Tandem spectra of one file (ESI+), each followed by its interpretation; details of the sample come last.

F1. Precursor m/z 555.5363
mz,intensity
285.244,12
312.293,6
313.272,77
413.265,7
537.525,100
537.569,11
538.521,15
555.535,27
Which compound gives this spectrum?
Ion formula C35H71O4+; adduct and structure open. Class: Glycerolipids. Estimated probability 1.00. RT 8.4 min.
Peak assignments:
- 313.272 C19H37O3+
- 537.525 C35H69O3+
- 555.535 C35H71O4+ (precursor)

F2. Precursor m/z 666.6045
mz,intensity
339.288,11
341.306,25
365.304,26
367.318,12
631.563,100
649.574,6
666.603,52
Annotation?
DG 38:2, C41H76O5, [M+NH4]+; diacylglycerol by its class-specific fragments. RT 8.6 min.
Peak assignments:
- 339.288 C21H39O3+
- 341.306 C21H41O3+
- 365.304 C23H41O3+
- 367.318 C23H43O3+
- 631.563 C41H75O4+
- 649.574 C41H77O5+
- 666.603 C41H80NO5+ (precursor)

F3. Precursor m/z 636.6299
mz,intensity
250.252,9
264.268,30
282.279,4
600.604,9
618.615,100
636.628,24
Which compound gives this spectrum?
Level 3: Cer 41:1;O2 | C41H81NO3 | [M+H]+. Only the total of carbons and double bonds is known. RT 8.7 min.
Peak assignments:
- 250.252 C17H32N+
- 264.268 C18H34N+
- 282.279 C18H36NO+
- 600.604 C41H78NO+
- 618.615 C41H80NO2+
- 636.628 C41H82NO3+ (precursor)

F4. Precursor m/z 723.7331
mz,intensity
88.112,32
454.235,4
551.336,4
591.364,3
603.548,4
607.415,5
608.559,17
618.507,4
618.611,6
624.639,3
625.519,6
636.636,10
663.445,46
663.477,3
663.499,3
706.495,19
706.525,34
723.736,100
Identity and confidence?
No annotation. RT 8.8 min.

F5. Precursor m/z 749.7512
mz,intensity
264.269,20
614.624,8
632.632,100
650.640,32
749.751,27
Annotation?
[M+NH4]+ of Cer 48:2;O2, C48H93NO3. Estimated probability 0.91. RT 9.0 min.
Peak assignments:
- 264.269 C18H34N+
- 632.632 C42H82NO2+
- 650.640 C42H84NO3+
- 749.751 C48H97N2O3+ (precursor)

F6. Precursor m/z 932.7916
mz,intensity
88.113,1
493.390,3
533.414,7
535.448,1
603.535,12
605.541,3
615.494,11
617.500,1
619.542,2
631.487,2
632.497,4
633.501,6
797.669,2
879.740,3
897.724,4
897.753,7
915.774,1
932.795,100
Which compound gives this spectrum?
Ion formula C57H106NO8+; adduct and structure open. Estimated probability 0.96. RT 9.0 min.
Peak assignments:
- 603.535 C39H71O4+
- 615.494 C39H67O5+
- 631.487 C39H67O6+
- 632.497 C39H68O6+•
- 879.740 C57H99O6+
- 897.753 C57H101O7+
- 932.795 C57H106NO8+ (precursor)

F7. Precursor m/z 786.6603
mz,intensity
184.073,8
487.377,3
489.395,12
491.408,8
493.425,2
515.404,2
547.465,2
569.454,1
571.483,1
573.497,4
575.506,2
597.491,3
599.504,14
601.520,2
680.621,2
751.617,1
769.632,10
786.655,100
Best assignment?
Formula only (level 4): ion C49H88NO6+; adduct uncertain. RT 9.2 min.
Peak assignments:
- 184.073 C9H12O4+•
- 487.377 C31H51O4+
- 489.395 C31H53O4+
- 491.408 C31H55O4+
- 493.425 C31H57O4+
- 569.454 C37H61O4+
- 599.504 C39H67O4+
- 601.520 C39H69O4+
- 680.621 C42H82NO5+
- 751.617 C49H83O5+
- 769.632 C49H85O6+
- 786.655 C49H88NO6+ (precursor)

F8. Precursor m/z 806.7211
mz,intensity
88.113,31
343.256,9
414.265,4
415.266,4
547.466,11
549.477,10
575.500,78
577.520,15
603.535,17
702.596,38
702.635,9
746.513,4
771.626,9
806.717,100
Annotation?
Ion formula C50H96NO6+; adduct and structure open. Estimated probability 0.98. RT 9.3 min.
Peak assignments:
- 549.477 C34H63NO4+•
- 575.500 C37H67O4+
- 577.520 C37H69O4+
- 603.535 C39H71O4+
- 702.635 C45H84NO4+
- 806.717 C50H96NO6+ (precursor)

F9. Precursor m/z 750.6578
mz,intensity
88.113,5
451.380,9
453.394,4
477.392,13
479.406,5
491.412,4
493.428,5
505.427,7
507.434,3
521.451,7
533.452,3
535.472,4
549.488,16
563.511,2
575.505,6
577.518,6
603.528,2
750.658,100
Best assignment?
Ion formula C46H88NO6+; adduct and structure open. Estimated probability 0.97. RT 9.5 min.
Peak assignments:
- 451.380 C28H51O4+
- 453.394 C28H53O4+
- 477.392 C30H53O4+
- 479.406 C30H55O4+
- 533.452 C34H61O4+
- 535.472 C34H63O4+
- 549.488 C35H65O4+
- 575.505 C37H67O4+
- 577.518 C37H69O4+
- 750.658 C46H88NO6+ (precursor)

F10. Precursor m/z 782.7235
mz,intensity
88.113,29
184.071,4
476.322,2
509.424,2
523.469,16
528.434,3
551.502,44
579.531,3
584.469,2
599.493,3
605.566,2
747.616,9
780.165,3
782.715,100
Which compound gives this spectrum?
Precursor ion composition C48H96NO6+; no structure assigned. RT 9.5 min.
Peak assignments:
- 88.113 C5H14N+
- 523.469 C33H63O4+
- 551.502 C35H67O4+
- 579.531 C37H71O4+
- 782.715 C48H96NO6+ (precursor)

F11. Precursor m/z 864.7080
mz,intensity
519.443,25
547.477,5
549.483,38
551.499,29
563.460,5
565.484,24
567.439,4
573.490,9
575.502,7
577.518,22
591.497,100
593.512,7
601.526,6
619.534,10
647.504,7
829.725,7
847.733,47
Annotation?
Ion formula C55H94NO6+; adduct and structure open. Estimated probability 0.97. RT 9.6 min.
Peak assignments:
- 549.483 C35H65O4+
- 551.499 C35H67O4+
- 567.439 C37H59O4+
- 575.502 C37H67O4+
- 577.518 C37H69O4+
- 591.497 C37H67O5+
- 593.512 C37H69O5+
- 619.534 C42H69NO2+•
- 647.504 C43H67O4+

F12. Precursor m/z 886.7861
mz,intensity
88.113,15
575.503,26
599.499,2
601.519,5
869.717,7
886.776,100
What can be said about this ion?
Ion formula C56H104NO6+; adduct and structure open. Class: Glycerolipids. Estimated probability 0.96. RT 9.7 min.
Peak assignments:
- 575.503 C37H67O4+
- 599.499 C39H67O4+
- 601.519 C39H69O4+
- 886.776 C56H104NO6+ (precursor)

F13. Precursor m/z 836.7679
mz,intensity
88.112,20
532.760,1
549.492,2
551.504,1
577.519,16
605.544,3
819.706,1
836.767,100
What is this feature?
Ion formula C52H102NO6+; adduct and structure open. Class: Glycerolipids. Estimated probability 0.99. RT 9.8 min.
Peak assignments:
- 551.504 C35H67O4+
- 577.519 C37H69O4+
- 836.767 C52H102NO6+ (precursor)

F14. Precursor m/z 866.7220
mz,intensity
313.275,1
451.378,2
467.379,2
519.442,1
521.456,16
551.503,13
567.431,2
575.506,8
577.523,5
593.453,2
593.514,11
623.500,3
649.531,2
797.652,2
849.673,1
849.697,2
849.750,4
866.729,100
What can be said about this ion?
Formula only (level 4): ion C55H96NO6+; adduct uncertain. RT 9.9 min.
Peak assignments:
- 313.275 C19H37O3+
- 451.378 C28H51O4+
- 521.456 C33H61O4+
- 551.503 C35H67O4+
- 575.506 C40H65NO+•
- 577.523 C40H67NO+•
- 593.453 C39H61O4+
- 593.514 C37H69O5+
- 623.500 C41H67O4+
- 797.652 C50H87NO6+•
- 849.697 C55H93O6+
- 866.729 C55H96NO6+ (precursor)

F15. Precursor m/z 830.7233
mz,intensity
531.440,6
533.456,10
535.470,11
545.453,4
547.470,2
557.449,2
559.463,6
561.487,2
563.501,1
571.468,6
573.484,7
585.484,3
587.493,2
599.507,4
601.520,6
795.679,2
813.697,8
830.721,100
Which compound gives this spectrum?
Ion formula C52H96NO6+; adduct and structure open. Estimated probability 0.99. RT 9.9 min.
Peak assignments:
- 531.440 C34H59O4+
- 533.456 C34H61O4+
- 535.470 C34H63O4+
- 545.453 C35H61O4+
- 547.470 C35H63O4+
- 561.487 C36H65O4+
- 563.501 C36H67O4+
- 571.468 C37H63O4+
- 573.484 C37H65O4+
- 585.484 C38H65O4+
- 587.493 C37H65NO4+•
- 601.520 C39H69O4+
- 795.679 C52H91O5+
- 813.697 C52H93O6+
- 830.721 C52H96NO6+ (precursor)

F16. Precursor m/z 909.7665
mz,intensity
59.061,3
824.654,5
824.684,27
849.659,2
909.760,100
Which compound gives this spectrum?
Ion formula C57H101N2O6+; adduct and structure open. Another ion of the same compound would help confirm this. Estimated probability 0.94. RT 9.9 min.
Peak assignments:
- 59.061 C2H7N2+
- 824.684 C56H90NO3+
- 909.760 C57H101N2O6+ (precursor)

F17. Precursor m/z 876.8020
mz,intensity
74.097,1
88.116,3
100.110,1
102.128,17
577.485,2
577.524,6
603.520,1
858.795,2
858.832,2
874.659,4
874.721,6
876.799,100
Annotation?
Ion formula C55H106NO6+; adduct and structure open. Class: Glycerolipids. Estimated probability 0.99. RT 9.9 min.
Peak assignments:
- 577.485 C36H65O5+
- 876.799 C55H106NO6+ (precursor)

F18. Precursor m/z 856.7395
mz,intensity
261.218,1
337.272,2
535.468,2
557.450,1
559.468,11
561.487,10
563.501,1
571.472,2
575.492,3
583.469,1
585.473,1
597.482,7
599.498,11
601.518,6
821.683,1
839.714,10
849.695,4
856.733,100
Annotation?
Ion formula C54H98NO6+; adduct and structure open. Class: Glycerolipids. Estimated probability 1.00. RT 10.0 min.
Peak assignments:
- 337.272 C21H37O3+
- 535.468 C34H63O4+
- 559.468 C36H63O4+
- 561.487 C36H65O4+
- 563.501 C36H67O4+
- 571.472 C37H63O4+
- 575.492 C36H65NO4+•
- 583.469 C38H63O4+
- 597.482 C39H65O4+
- 599.498 C39H67O4+
- 601.518 C39H69O4+
- 839.714 C54H95O6+
- 856.733 C54H98NO6+ (precursor)

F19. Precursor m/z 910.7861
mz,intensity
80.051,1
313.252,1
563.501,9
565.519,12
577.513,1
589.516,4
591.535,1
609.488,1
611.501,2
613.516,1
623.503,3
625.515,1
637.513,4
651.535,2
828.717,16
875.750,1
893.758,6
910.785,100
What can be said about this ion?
Ion formula C58H104NO6+; adduct and structure open. Estimated probability 1.00. RT 10.4 min.
Peak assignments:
- 313.252 C22H33O+
- 563.501 C36H67O4+
- 565.519 C36H69O4+
- 589.516 C38H69O4+
- 609.488 C40H65O4+
- 611.501 C40H67O4+
- 613.516 C40H69O4+
- 623.503 C41H67O4+
- 625.515 C41H69O4+
- 651.535 C43H71O4+
- 828.717 C56H94NO3+
- 875.750 C58H99O5+
- 893.758 C58H101O6+
- 910.785 C58H104NO6+ (precursor)

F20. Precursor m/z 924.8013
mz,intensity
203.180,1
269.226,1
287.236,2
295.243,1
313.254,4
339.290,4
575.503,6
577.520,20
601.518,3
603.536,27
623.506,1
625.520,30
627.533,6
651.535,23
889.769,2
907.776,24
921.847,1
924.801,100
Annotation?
Ion formula C59H106NO6+; adduct and structure open. Estimated probability 1.00. RT 10.4 min.
Peak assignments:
- 203.180 C15H23+
- 269.226 C20H29+
- 287.236 C20H31O+
- 295.243 C22H31+
- 339.290 C21H39O3+
- 575.503 C37H67O4+
- 577.520 C37H69O4+
- 601.518 C39H69O4+
- 623.506 C41H67O4+
- 625.520 C41H69O4+
- 627.533 C41H71O4+
- 651.535 C43H71O4+
- 907.776 C59H103O6+
- 924.801 C59H106NO6+ (precursor)

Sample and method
Species named by the depositors: Homo sapiens
Project: Metabolomics Workbench ST000708 - GNPS - Metabolic effects of weight reduction of very low energy diet vs dietary counseling
Keywords: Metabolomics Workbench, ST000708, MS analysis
